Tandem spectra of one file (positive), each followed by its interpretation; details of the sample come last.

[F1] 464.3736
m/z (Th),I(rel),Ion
177.1636,1.000,C13H21+
135.1170,0.228,C10H15+
133.1010,0.206,C10H13+
121.1012,0.731,C9H13+
119.0857,0.303,C9H11+
107.0858,0.538,C8H11+
105.0702,0.469,C8H9+
95.0859,0.578,C7H11+
93.0703,0.832,C7H9+
91.0547,0.304,C7H7+
81.0704,0.481,C6H9+
79.0548,0.240,C6H7+
69.0705,0.249,C5H9+
67.0550,0.211,C5H7+
Identity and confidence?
The ion is C28H50NO4+. CE 27.5.

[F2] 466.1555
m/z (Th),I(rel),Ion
155.0337,0.892,C7H7O4+
145.0499,0.065,C6H9O4+
137.0232,1.000,C7H5O3+
133.0494,0.644,C5H9O4+
120.0808,0.099,
115.0391,0.586,C5H7O3+
111.0442,0.121,C6H7O2+
97.0287,0.654,C5H5O2+
87.0445,0.604,C4H7O2+
85.0289,0.695,C4H5O2+
81.0340,0.066,C5H5O+
69.0342,0.901,C4H5O+
59.0498,0.081,C3H7O+
57.0343,0.375,C3H5O+
What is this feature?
C18H28NO13+; most likely C18H24O13 as [M+NH4]+. No structure assigned. CE 27.5.
Chance of each structure for C18H24O13 [M+NH4]+: O=C(OC1OC(COC2OCC(O)(CO)C2O)C(O)C(O)C1O)c1ccc(O)c(O)c1, p=0.13 | O=C(O)c1ccc(O)c(OC2OC(COC3OCC(O)(CO)C3O)C(O)C(O)C2O)c1 (in silico), p=0.04 | O=C(O)c1ccc(OC2OC(COC3OCC(O)(CO)C3O)C(O)C(O)C2O)c(O)c1 (in silico), p=0.04 | other, p=0.79

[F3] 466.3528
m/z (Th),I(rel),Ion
219.1741,0.990,C15H23O+
195.1378,0.923,C12H19O2+
145.1012,0.367,C11H13+
139.0752,0.779,C8H11O2+
135.1167,0.491,C10H15+
133.1010,0.399,C10H13+
121.1012,0.414,C9H13+
109.1014,0.321,C8H13+
107.0858,0.920,C8H11+
105.0702,0.365,C8H9+
95.0859,0.511,C7H11+
93.0703,1.000,C7H9+
81.0704,0.495,C6H9+
69.0706,0.288,C5H9+
What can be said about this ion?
The ion is C27H48NO5+. CE 27.5.

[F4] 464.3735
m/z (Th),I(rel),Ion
177.1636,1.000,C13H21+
135.1168,0.252,C10H15+
133.1011,0.215,C10H13+
121.1012,0.694,C9H13+
119.0855,0.274,C9H11+
107.0858,0.579,C8H11+
105.0702,0.452,C8H9+
95.0859,0.501,C7H11+
93.0703,0.814,C7H9+
91.0546,0.328,C7H7+
85.0653,0.207,C5H9O+
81.0704,0.476,C6H9+
79.0548,0.278,C6H7+
67.0549,0.226,C5H7+
Annotation?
The ion is C28H50NO4+. CE 27.5.

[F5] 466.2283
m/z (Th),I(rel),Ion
183.1375,0.156,C11H19O2+
151.0751,0.194,C9H11O2+
137.1323,0.196,C10H17+
127.0389,0.237,C6H7O3+
123.1168,0.771,C9H15+
109.0286,0.159,C6H5O2+
97.0287,0.293,C5H5O2+
95.0858,0.328,C7H11+
85.0289,0.568,C4H5O2+
83.0860,0.165,C6H11+
81.0704,1.000,C6H9+
69.0342,0.302,C4H5O+
67.0549,0.216,C5H7+
55.0551,0.156,C4H7+
Identity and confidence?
C20H36NO11+; most likely C20H32O11 as [M+NH4]+. No structure assigned. CE 27.5.

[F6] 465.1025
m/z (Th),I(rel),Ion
303.0494,1.000,C15H11O7+
257.0442,0.048,C14H9O5+
229.0492,0.078,C13H9O4+
201.0541,0.033,C12H9O3+
165.0183,0.033,C8H5O4+
153.0182,0.070,C7H5O4+
137.0232,0.056,C7H5O3+
109.0285,0.021,C6H5O2+
97.0287,0.046,C5H5O2+
85.0289,0.122,C4H5O2+
81.0339,0.025,C5H5O+
69.0342,0.051,C4H5O+
61.0291,0.026,C2H5O2+
What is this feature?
C21H20O12, seen as [M+H]+. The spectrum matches Hyperoside, O=c1c(OC2OC(CO)C(O)C(O)C2O)c(-c2ccc(O)c(O)c2)oc2cc(O)cc(O)c12 (MSI level 2). The spectrum does not separate it from Isoquercitroside (O=c1c(OC2OC(C(O)CO)C(O)C2O)c(-c2ccc(O)c(O)c2)oc2cc(O)cc(O)c12). CE 27.5.

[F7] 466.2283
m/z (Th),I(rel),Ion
287.1485,0.403,C14H23O6+
213.1119,0.381,C11H17O4+
195.1013,0.275,C11H15O3+
167.0700,1.000,C9H11O3+
163.0750,0.360,C10H11O2+
155.1066,0.066,C9H15O2+
137.0959,0.341,C9H13O+
135.0804,0.156,C9H11O+
109.0650,0.193,C7H9O+
107.0494,0.462,C7H7O+
105.0701,0.077,C8H9+
95.0858,0.065,C7H11+
95.0495,0.150,C6H7O+
85.0289,0.149,C4H5O2+
What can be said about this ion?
C20H36NO11+; most likely C20H32O11 as [M+NH4]+. No structure assigned. CE 27.5.

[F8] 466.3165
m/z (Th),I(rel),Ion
179.1064,0.636,C11H15O2+
161.0960,0.533,C11H13O+
133.1011,0.508,C10H13+
131.0854,0.153,C10H11+
119.0857,0.225,C9H11+
111.0443,0.238,C6H7O2+
107.0859,0.488,C8H11+
105.0702,0.607,C8H9+
95.0859,0.165,C7H11+
95.0495,0.149,C6H7O+
93.0703,0.442,C7H9+
91.0547,0.276,C7H7+
81.0704,1.000,C6H9+
79.0548,0.264,C6H7+
Best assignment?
C26H44NO6+; most likely C26H40O6 as [M+NH4]+. No structure assigned. CE 27.5.

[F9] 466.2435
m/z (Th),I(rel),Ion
245.1171,0.136,C15H17O3+
199.1115,0.124,C14H15O+
171.1165,0.129,C13H15+
157.1010,0.102,C12H13+
153.0910,0.170,C9H13O2+
137.0595,0.124,C8H9O2+
131.0855,0.099,C10H11+
127.0754,0.255,C7H11O2+
109.0651,1.000,C7H9O+
107.0858,0.263,C8H11+
105.0702,0.136,C8H9+
93.0703,0.135,C7H9+
81.0704,0.290,C6H9+
79.0548,0.161,C6H7+
Identity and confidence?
C24H36NO8+; most likely C24H32O8 as [M+NH4]+. No structure assigned. CE 27.5.
Chance of each structure for C24H32O8 [M+NH4]+: CC(=O)OC1CC2(O)C3(CC(=O)C4(C)C(OC(=O)C5=C(C)CCC5)(OCC24C)C3O)C1C, p=0.20 | CC1C=CCC(=O)OCC2OC(C=CC2O)C(C)C=CCC(=O)OCC2OC1C=CC2O, p=0.06 | other, p=0.74

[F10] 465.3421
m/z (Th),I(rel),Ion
267.2681,0.267,C18H35O+
249.2571,0.158,C18H33+
137.1324,0.174,C10H17+
123.1169,0.429,C9H15+
111.1171,0.241,C8H15+
109.1014,0.660,C8H13+
97.1015,0.440,C7H13+
95.0859,1.000,C7H11+
83.0861,0.531,C6H11+
81.0704,0.990,C6H9+
69.0706,0.785,C5H9+
67.0549,0.352,C5H7+
57.0707,0.311,C4H9+
55.0551,0.409,C4H7+
Best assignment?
C24H49O8+; most likely C24H48O8 as [M+H]+. No structure assigned. Class: Fatty Acyls. CE 27.5.

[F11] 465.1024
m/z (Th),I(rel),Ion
303.0492,1.000,
257.0433,0.053,
229.0492,0.081,C13H9O4+
201.0544,0.033,C12H9O3+
165.0179,0.037,C8H5O4+
153.0179,0.080,C7H5O4+
137.0231,0.062,C7H5O3+
97.0286,0.039,C5H5O2+
85.0289,0.108,C4H5O2+
81.0338,0.020,C5H5O+
69.0342,0.043,C4H5O+
61.0291,0.050,C2H5O2+
Annotation?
Neutral formula C21H20O12 ([M+H]+); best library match Hyperoside, SMILES O=c1c(OC2OC(CO)C(O)C(O)C2O)c(-c2ccc(O)c(O)c2)oc2cc(O)cc(O)c12. The spectrum does not separate it from Isoquercitroside (O=c1c(OC2OC(C(O)CO)C(O)C2O)c(-c2ccc(O)c(O)c2)oc2cc(O)cc(O)c12). Class: Flavonoids. CE 27.5.

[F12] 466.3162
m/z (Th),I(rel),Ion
179.1064,0.904,C11H15O2+
161.0959,0.484,C11H13O+
135.0803,0.167,C9H11O+
133.1010,0.657,C10H13+
131.0855,0.183,C10H11+
119.0856,0.213,C9H11+
111.0443,0.267,C6H7O2+
107.0857,0.518,C8H11+
105.0701,0.671,C8H9+
95.0494,0.221,C6H7O+
93.0702,0.483,C7H9+
91.0546,0.392,C7H7+
81.0704,1.000,C6H9+
79.0547,0.318,C6H7+
Best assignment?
C26H44NO6+; most likely C26H40O6 as [M+NH4]+. No structure assigned. CE 27.5.

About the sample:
Source given for the study: Illicium henryi
Mass spectrometer: Q Exactive
Title: Reference metabolome of Illicium henryi, several tissues, redundant spectra removed
